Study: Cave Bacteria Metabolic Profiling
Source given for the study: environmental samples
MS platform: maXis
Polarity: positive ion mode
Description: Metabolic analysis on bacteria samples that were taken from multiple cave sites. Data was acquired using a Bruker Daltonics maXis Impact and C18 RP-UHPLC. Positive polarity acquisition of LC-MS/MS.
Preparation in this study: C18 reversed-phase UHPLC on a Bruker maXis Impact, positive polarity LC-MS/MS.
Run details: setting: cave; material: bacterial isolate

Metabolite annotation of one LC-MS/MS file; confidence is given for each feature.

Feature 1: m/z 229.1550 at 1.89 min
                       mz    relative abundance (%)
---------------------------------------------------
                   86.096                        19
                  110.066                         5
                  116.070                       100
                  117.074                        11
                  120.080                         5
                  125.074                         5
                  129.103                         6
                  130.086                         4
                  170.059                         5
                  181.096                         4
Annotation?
The ion is C11H21N2O3+. Class: Carboxylic acids and derivatives. May be an in-source fragment.
Peak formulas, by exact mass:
- 130.086 C6H12NO2+ loss of C5H9NO
- 129.103 C6H13N2O+ loss of C5H8O2
- 120.080 C8H10N+ loss of C3H11NO3
- 116.070 C5H10NO2+ loss of C6H11NO
- 86.096 C5H12N+ loss of C6H9NO3

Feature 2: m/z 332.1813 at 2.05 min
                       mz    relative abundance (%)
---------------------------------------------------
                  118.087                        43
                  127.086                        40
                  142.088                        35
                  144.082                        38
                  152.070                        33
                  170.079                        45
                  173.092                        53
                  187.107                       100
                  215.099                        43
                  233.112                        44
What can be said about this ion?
Ion C14H26N3O6+, likely [M+H]+ of C14H25N3O6; structure open.
Chance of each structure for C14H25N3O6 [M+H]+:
- Asp-Val-Val, CC(C)C(NC(=O)C(NC(=O)C(N)CC(=O)O)C(C)C)C(=O)O, p=11%
- none of these, p=89%
Peak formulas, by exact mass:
- 233.112 C9H17N2O5+ loss of C5H9NO
- 187.107 C8H15N2O3+ loss of C6H11NO3
- 173.092 C7H13N2O3+ loss of C7H13NO3
- 170.079 C3H12N3O5+ loss of C11H14O
- 152.070 C8H10NO2+ loss of C6H16N2O4
- 144.082 C10H10N+ loss of C4H16N2O6
- 142.088 C7H12NO2+ loss of C7H14N2O4
- 127.086 C6H11N2O+
- 118.087 C5H12NO2+

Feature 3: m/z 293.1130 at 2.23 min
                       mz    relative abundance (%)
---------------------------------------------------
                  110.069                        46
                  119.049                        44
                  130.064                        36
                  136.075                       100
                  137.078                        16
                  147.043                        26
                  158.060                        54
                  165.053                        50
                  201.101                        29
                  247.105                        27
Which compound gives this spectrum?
Ion C14H17N2O5+, likely [M+H]+ of C14H16N2O5; structure open.
Peak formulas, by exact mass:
- 247.105 C13H15N2O3+ loss of CH2O2
- 201.101 C12H13N2O+ loss of C2H4O4
- 165.053 C9H9O3+ loss of C5H8N2O2
- 158.060 C10H8NO+ loss of C4H9NO4
- 147.043 C9H7O2+ loss of C5H10N2O3
- 136.075 C8H10NO+ loss of C6H7NO4
- 130.064 C9H8N+ loss of C5H9NO5
- 119.049 C8H7O+ loss of C6H10N2O4

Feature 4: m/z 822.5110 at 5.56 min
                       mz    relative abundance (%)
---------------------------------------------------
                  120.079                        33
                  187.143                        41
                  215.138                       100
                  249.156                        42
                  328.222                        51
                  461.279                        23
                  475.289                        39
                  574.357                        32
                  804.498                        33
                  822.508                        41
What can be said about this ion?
Ion C44H68N7O8+, likely [M+H]+ of C44H67N7O8; structure open. Class: Carboxylic acids and derivatives.
Peak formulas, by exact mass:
- 822.508 C44H68N7O8+ (precursor)
- 804.498 C44H66N7O7+ loss of H2O
- 249.156 C9H21N4O4+
- 187.143 C9H19N2O2+
- 120.079 C8H10N+

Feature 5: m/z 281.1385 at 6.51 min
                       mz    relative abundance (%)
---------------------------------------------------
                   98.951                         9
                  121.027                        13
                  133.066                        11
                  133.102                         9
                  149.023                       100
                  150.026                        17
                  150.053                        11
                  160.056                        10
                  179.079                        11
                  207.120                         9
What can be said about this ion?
The ion is C15H21O5+. Class: Benzene and substituted derivatives.
Peak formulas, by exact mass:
- 149.023 C8H5O3+ loss of C7H16O2
- 133.102 C10H13+ loss of C5H8O5
- 133.066 C9H9O+ loss of C6H12O4
- 121.027 C7H5O2+ loss of C8H16O3

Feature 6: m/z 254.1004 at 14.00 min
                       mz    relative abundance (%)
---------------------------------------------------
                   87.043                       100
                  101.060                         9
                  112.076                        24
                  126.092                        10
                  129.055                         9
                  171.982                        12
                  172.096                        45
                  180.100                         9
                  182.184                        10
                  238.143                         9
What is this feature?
The ion is C10H17NNaO5+. Another ion of the same compound would help confirm this.
Peak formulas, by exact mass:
- 180.100 C8H15NNaO2+ loss of C2H2O3
- 129.055 C6H9O3+ loss of C4H8NNaO2
- 126.092 C7H12NO+ loss of C3H5NaO4
- 112.076 C6H10NO+ loss of C4H7NaO4
- 101.060 C5H9O2+ loss of C5H8NNaO3
- 87.043 C4H7O2+ loss of C6H10NNaO3
